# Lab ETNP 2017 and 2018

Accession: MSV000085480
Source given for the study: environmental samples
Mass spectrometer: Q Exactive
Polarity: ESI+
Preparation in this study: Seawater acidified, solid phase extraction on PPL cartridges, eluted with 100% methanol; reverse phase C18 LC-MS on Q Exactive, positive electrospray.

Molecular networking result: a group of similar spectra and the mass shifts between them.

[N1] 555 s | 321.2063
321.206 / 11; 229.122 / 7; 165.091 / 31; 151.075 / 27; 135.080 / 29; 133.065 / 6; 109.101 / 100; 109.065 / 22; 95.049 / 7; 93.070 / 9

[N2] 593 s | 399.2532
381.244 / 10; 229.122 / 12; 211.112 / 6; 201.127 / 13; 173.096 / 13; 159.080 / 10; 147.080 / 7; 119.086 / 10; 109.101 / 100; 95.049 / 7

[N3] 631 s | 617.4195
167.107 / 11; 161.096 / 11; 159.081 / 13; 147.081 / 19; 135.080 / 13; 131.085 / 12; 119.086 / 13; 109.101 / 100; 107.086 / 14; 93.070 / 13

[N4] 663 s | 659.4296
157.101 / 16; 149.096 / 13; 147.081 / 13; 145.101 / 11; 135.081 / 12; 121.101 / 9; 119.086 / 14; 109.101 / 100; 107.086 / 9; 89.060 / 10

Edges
N4 - N3: 42.010 (+C2H2O)
N3 - N2: 218.166 (+C15H22O)
N2 - N1: 78.047 (+C6H6)

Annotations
N4: [M+H]+ of Fucoxanthin (C42H58O6); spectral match. C12(CC(=O)C(C)=CC=CC(C)=CC=CC=C(C)C=CC=C(C)C=C=C3C(C)(C)CC(OC(C)=O)CC3(C)O)OC1(C)CC(O)CC2(C)C
N3: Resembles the [M+H]+ spectrum of Fucoxanthin (CC(=O)OC1CC(C)(C)C(=C=CC(C)=CC=CC(C)=CC=CC=C(C)C=CC=C(C)C(=O)CC23OC2(C)CC(O)CC3(C)C)C(C)(O)C1, m/z 659.4306); the precursor differs by -C2H2O. Ion C40H57O5+, neutral C40H56O5. Treat the relationship as a lead only.
N2: Composition C25H35O4+; not identified further.
N1: Ion C19H29O4+, likely [M+H]+ of C19H28O4; structure open.
